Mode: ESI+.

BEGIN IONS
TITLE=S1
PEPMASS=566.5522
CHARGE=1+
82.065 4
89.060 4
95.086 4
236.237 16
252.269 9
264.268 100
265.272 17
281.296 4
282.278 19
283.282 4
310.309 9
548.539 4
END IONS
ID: Fragments are those of a ceramide. Mass fits Cer 18:1;O2/18:0, C36H71NO3, as [M+H]+. Double-bond positions are not determined. Observed at 5.7 min.
Peaks: 82.065 C5H8N+; 95.086 C7H11+; 236.237 C16H30N+; 252.269 C17H34N+; 264.268 C18H34N+; 282.278 C18H36NO+; 310.309 C20H40NO+; 548.539 C36H70NO2+

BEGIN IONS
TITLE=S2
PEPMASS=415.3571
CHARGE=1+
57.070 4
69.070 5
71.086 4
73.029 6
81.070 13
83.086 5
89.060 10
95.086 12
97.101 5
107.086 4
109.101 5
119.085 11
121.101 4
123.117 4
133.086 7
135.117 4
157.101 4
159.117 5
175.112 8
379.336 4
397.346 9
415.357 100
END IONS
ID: Ion C28H47O2+, likely [M+H]+ of C28H46O2; structure open. Observed at 5.7 min.
Peaks: 57.070 C4H9+; 69.070 C5H9+; 71.086 C5H11+; 73.029 C3H5O2+; 81.070 C6H9+; 83.086 C6H11+; 95.086 C7H11+; 97.101 C7H13+; 107.086 C8H11+; 109.101 C8H13+; 119.085 C9H11+; 121.101 C9H13+; 123.117 C9H15+; 135.117 C10H15+; 157.101 C12H13+; 159.117 C12H15+; 175.112 C12H15O+; 379.336 C28H43+; 397.346 C28H45O+; 415.357 C28H47O2+ precursor
Chance of each structure for C28H46O2 [M+H]+: 7-Ketocampesterol, CC(C)C(C)CCC(C)C1CCC2C3C(=O)C=C4CC(O)CCC4(C)C3CCC12C 4%; CCC(CCCC1CCC2C3C(=O)C=C4CC(O)CCC4(C)C3CCC12C)C(C)C 4%; CC(C)C(C)CCC(C)C1CCC2C3C(C=O)=C4CC(O)CCC4(C)C3CCC12C 4%; none of these 88%

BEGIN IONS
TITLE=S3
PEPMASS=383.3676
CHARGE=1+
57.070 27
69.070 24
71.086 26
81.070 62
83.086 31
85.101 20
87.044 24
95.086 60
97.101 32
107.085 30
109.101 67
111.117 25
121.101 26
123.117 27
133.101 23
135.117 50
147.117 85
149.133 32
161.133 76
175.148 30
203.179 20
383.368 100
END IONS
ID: Ion formula C28H47+; adduct and structure open. Likely class: Steroids and steroid derivatives. Observed at 5.6 min.
Peaks: 57.070 C4H9+; 69.070 C5H9+; 71.086 C5H11+; 81.070 C6H9+; 83.086 C6H11+; 85.101 C6H13+; 95.086 C7H11+; 97.101 C7H13+; 107.085 C8H11+; 109.101 C8H13+; 111.117 C8H15+; 121.101 C9H13+; 123.117 C9H15+; 133.101 C10H13+; 135.117 C10H15+; 147.117 C11H15+; 149.133 C11H17+; 161.133 C12H17+; 175.148 C13H19+; 203.179 C15H23+; 383.368 C28H47+ precursor
Chance of each structure for C28H48O [M+H-H2O]+: Campesterol, CC(C)C(C)CCC(C)C1CCC2C3CC=C4CC(O)CCC4(C)C3CCC12C 28%; none of these 72%

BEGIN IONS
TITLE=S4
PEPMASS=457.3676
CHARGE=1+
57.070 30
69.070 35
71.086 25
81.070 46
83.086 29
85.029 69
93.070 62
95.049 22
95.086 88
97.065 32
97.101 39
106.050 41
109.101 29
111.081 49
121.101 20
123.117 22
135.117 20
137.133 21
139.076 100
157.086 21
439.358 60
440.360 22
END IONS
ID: Ion formula C30H49O3+; adduct and structure open. Observed at 5.6 min.
Peaks: 57.070 C4H9+; 69.070 C5H9+; 71.086 C5H11+; 81.070 C6H9+; 83.086 C6H11+; 85.029 C4H5O2+; 93.070 C7H9+; 95.049 C6H7O+; 95.086 C7H11+; 97.065 C6H9O+; 97.101 C7H13+; 109.101 C8H13+; 111.081 C7H11O+; 121.101 C9H13+; 123.117 C9H15+; 135.117 C10H15+; 137.133 C10H17+; 139.076 C8H11O2+; 157.086 C8H13O3+; 439.358 C30H47O2+

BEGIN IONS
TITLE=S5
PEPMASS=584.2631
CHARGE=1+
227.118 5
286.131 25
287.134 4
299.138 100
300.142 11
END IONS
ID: No annotation. Observed at 5.6 min.

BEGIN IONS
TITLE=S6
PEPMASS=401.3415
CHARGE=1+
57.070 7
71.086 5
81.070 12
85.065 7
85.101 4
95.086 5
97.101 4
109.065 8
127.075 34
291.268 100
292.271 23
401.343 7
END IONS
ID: Ion formula probably C27H45O2+. Observed at 5.6 min.
Peaks: 57.070 C4H9+; 71.086 C5H11+; 81.070 C6H9+; 85.065 C5H9O+; 85.101 C6H13+; 95.086 C7H11+; 97.101 C7H13+; 109.065 C7H9O+; 127.075 C7H11O2+; 291.268 C20H35O+; 401.343 C27H45O2+ precursor

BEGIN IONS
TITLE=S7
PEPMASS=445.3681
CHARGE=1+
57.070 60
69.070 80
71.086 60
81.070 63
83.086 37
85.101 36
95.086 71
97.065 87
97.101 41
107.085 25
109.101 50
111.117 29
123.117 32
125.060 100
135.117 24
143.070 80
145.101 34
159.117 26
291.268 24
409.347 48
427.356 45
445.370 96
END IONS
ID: Ion formula probably C29H49O3+. Observed at 5.6 min.
Peaks: 57.070 C4H9+; 69.070 C5H9+; 71.086 C5H11+; 81.070 C6H9+; 83.086 C6H11+; 85.101 C6H13+; 95.086 C7H11+; 97.065 C6H9O+; 97.101 C7H13+; 107.085 C8H11+; 109.101 C8H13+; 111.117 C8H15+; 123.117 C9H15+; 125.060 C7H9O2+; 135.117 C10H15+; 143.070 C7H11O3+; 145.101 C11H13+; 159.117 C12H15+; 291.268 C20H35O+; 409.347 C29H45O+; 427.356 C29H47O2+; 445.370 C29H49O3+ precursor

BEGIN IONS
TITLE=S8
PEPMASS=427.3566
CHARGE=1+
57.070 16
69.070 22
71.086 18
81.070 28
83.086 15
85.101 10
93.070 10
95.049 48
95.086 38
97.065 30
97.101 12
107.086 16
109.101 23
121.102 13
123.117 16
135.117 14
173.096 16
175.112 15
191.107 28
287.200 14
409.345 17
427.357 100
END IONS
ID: Ion C29H47O2+, likely [M+H]+ of C29H46O2; structure open. Observed at 5.7 min.
Peaks: 57.070 C4H9+; 69.070 C5H9+; 71.086 C5H11+; 81.070 C6H9+; 83.086 C6H11+; 85.101 C6H13+; 93.070 C7H9+; 95.049 C6H7O+; 95.086 C7H11+; 97.065 C6H9O+; 97.101 C7H13+; 107.086 C8H11+; 109.101 C8H13+; 121.102 C9H13+; 123.117 C9H15+; 135.117 C10H15+; 173.096 C12H13O+; 175.112 C12H15O+; 191.107 C12H15O2+; 287.200 C19H27O2+; 409.345 C29H45O+; 427.357 C29H47O2+ precursor
Chance of each structure for C29H46O2 [M+H]+: Stigmast-4-ene-3,6-dione, CCC(CCC(C)C1CCC2C3CC(=O)C4=CC(=O)CCC4(C)C3CCC12C)C(C)C 38%; none of these 62%

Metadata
Organism: Homo sapiens
Acquired on: Q Exactive
Method: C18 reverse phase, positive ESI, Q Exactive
Extract: ethanol-water (9:1)
Material: feces
Time: day 6
